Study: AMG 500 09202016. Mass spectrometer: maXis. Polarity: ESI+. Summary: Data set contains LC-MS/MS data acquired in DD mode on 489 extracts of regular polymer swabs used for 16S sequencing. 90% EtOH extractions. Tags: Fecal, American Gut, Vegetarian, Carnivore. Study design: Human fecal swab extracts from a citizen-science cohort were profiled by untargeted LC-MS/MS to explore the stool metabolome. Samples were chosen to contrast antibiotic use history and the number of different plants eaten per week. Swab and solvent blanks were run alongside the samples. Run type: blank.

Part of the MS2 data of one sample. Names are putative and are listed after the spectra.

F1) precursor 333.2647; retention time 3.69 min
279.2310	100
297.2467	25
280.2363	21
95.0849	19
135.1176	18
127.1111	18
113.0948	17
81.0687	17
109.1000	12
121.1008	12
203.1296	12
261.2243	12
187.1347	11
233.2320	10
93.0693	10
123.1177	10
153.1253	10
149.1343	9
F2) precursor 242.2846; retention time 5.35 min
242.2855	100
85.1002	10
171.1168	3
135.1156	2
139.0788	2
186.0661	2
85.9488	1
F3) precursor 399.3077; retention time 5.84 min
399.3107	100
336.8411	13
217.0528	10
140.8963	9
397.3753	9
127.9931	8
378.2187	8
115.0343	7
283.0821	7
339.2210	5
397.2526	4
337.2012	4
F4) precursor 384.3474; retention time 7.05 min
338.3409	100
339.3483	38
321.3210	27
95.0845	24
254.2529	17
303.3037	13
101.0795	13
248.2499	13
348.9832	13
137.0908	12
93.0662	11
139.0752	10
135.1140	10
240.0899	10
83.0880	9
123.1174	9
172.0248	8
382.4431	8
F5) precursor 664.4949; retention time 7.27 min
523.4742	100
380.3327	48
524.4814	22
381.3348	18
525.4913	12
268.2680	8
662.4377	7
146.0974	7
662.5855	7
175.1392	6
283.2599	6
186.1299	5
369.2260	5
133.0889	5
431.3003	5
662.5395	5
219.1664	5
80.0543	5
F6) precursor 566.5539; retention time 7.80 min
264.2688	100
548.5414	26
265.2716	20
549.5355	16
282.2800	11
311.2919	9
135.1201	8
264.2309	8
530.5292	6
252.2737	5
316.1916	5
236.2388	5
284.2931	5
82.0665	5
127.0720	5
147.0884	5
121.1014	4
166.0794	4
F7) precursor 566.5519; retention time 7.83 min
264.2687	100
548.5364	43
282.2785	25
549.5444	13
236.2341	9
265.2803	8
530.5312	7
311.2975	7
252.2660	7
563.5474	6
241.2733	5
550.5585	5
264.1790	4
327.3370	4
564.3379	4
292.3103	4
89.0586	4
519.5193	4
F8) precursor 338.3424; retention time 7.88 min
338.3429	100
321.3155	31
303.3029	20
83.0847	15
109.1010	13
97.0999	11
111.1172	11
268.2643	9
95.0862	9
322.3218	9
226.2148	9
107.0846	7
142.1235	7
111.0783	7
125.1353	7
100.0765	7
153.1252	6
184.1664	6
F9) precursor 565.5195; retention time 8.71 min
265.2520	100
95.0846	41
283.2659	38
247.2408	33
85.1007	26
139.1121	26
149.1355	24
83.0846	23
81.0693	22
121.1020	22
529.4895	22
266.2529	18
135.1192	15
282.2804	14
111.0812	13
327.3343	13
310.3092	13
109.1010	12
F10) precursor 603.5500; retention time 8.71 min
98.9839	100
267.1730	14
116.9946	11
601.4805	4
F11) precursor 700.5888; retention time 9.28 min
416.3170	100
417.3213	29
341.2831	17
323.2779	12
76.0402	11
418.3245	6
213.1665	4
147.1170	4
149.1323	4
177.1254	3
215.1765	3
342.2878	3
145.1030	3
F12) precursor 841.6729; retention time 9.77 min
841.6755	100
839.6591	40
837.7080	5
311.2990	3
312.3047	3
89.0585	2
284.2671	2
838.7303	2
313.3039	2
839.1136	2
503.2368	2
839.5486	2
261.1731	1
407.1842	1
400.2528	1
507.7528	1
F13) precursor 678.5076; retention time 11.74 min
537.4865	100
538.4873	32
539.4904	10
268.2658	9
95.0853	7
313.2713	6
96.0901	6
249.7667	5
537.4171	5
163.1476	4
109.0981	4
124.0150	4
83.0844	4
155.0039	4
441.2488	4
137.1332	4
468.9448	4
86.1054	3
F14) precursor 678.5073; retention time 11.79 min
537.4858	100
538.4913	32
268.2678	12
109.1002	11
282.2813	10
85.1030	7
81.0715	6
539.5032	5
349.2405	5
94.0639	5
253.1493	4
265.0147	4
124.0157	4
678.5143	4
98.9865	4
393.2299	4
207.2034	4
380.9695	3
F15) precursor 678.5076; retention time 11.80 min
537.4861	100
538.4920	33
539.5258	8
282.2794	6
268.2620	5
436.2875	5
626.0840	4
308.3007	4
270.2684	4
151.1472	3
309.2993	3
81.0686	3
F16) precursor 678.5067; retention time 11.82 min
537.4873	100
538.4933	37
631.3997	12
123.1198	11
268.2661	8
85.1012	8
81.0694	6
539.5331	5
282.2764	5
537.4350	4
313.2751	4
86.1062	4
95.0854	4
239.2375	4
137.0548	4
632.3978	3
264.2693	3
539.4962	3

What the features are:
F1 (333.2647): Ion C18H37O5+, likely [M+H]+ of C18H36O5; structure open. Class: Fatty Acyls. (p = 0.95).
Peaks:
81.0687: C6H9+
93.0693: C7H9+
95.0849: C7H11+
109.1000: C8H13+
121.1008: C9H13+
123.1177: C9H15+
127.1111: C8H15O+
135.1176: C10H15+
279.2310: C18H31O2+ loss of 3 H2O
Ranked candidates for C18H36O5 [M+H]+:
10,11,12-trihydroxyoctadecanoic acid, CCCCCCC(O)C(O)C(O)CCCCCCCCC(=O)O, p=9%
9,11,12-trihydroxyoctadecanoic acid, CCCCCCC(O)C(O)CC(O)CCCCCCCC(=O)O, p=4%
9,10,12-trihydroxyoctadecanoic acid, CCCCCCC(O)CC(O)C(O)CCCCCCCC(=O)O, p=4%
Isophloionolic acid, O=C(O)CCCCCCCC(O)C(O)CCCCCCCCO, p=3%
not listed, p=80%
F2 (242.2846): The ion is C16H36N+. (p = 1.00).
Peaks:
85.1002: C6H13+
242.2855: C16H36N+ precursor
F3 (399.3077): No confident match or formula.
F4 (384.3474): The ion is C23H46NO3+. (p = 0.99).
Peaks:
95.0845: C7H11+
123.1174: C9H15+
139.0752: C8H11O2+
303.3037: C22H39+ loss of CH7NO3
338.3409: C22H44NO+ loss of CH2O2
F5 (664.4949): phosphatidylethanolamine; PE 30:0; C35H70NO8P; [M+H]+. Only the total of carbons and double bonds is known.
Peaks:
523.4742: C33H63O4+
F6 (566.5539): Head-group and chain ions give ceramide: Cer 18:1;O2/18:0, C36H71NO3, [M+H]+.
Peaks:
121.1014: C9H13+
264.2309: C17H30NO+
264.2688: C18H34N+
282.2800: C18H36NO+
284.2931: C18H38NO+
311.2919: C20H39O2+
530.5292: C36H68NO+ loss of 2 H2O
548.5414: C36H70NO2+ loss of H2O
F7 (566.5519): Level 3: Cer 18:1;O2/18:0 | C36H71NO3 | [M+H]+.
Peaks:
264.2687: C18H34N+
282.2785: C18H36NO+
530.5312: C36H68NO+ loss of 2 H2O
548.5364: C36H70NO2+ loss of H2O
F8 (338.3424): Ion C22H44NO+, likely [M+H]+ of C22H43NO; structure open. (p = 0.95).
Peaks:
83.0847: C6H11+
95.0862: C7H11+
100.0765: C5H10NO+
107.0846: C8H11+
109.1010: C8H13+
111.1172: C8H15+
142.1235: C8H16NO+
226.2148: C14H28NO+
268.2643: C17H34NO+ loss of C5H10
303.3029: C22H39+ loss of H2O + NH3
321.3155: C22H41O+ loss of NH3
338.3429: C22H44NO+ precursor
F9 (565.5195): The ion is C36H69O4+. (p = 1.00).
Peaks:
81.0693: C6H9+
83.0846: C6H11+
85.1007: C6H13+
95.0846: C7H11+
109.1010: C8H13+
111.0812: C7H11O+
121.1020: C9H13+
139.1121: C9H15O+
247.2408: C18H31+
265.2520: C18H33O+
F10 (603.5500): Ion C36H76O4P+, likely [M+H]+ of C36H75O4P; structure open.
Peaks:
98.9839: H4O4P+
Ranked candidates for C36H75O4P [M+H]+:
tridodecyl phosphate, CCCCCCCCCCCCOP(=O)(OCCCCCCCCCCCC)OCCCCCCCCCCCC, p=45%
tris(2-butyloctyl) phosphate, CCCCCCC(CCCC)COP(=O)(OCC(CCCC)CCCCCC)OCC(CCCC)CCCCCC, p=6%
tris(10-methylundecyl) phosphate, CC(C)CCCCCCCCCOP(=O)(OCCCCCCCCCC(C)C)OCCCCCCCCCC(C)C, p=6%
tris(2,6,8-trimethylnonyl) phosphate, CC(C)CC(C)CCCC(C)COP(=O)(OCC(C)CCCC(C)CC(C)C)OCC(C)CCCC(C)CC(C)C, p=5%
not listed, p=38%
F11 (700.5888): Ion C44H78NO5+, likely [M+H]+ of C44H77NO5; structure open.
Peaks:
76.0402: C2H6NO2+
341.2831: C24H37O+
416.3170: C26H42NO3+
Ranked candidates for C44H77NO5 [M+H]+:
CCCCCCCCCCCCCCCCCC(=O)OC1CCC2(C)C(CCC3C2CCC2(C)C(C(C)CCC(=O)NCC(=O)O)CCC32)C1, p=51%
CCCCCCCCCCCCCCCCCC(=O)OC1CC2C(CCC3CCCCC32C)C2CCC(C(C)CCC(=O)NCC(=O)O)C12C (in silico), p=3%
not listed, p=46%
F12 (841.6729): Not annotated.
F13 (678.5076): PE 31:0, C36H72NO8P, [M+H]+; phosphatidylethanolamine by its class-specific fragments. Sum composition; the individual chains are not resolved.
Peaks:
95.0853: C7H11+
124.0150: C2H7NO3P+
163.1476: C12H19+
313.2713: C19H37O3+
537.4865: C34H65O4+
F14 (678.5073): Level 3: PE 31:0 | C36H72NO8P | [M+H]+.
Peaks:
94.0639: C6H8N+
109.1002: C8H13+
124.0157: C2H7NO3P+
537.4858: C34H65O4+
539.5032: C34H67O4+
F15 (678.5076): phosphatidylethanolamine; PE 31:0; C36H72NO8P; [M+H]+.
Peaks:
268.2620: C17H34NO+
282.2794: C18H36NO+
537.4861: C34H65O4+
F16 (678.5067): Lipid: PE 31:0 (C36H72NO8P, [M+H]+).
Peaks:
81.0694: C6H9+
85.1012: C6H13+
537.4873: C34H65O4+
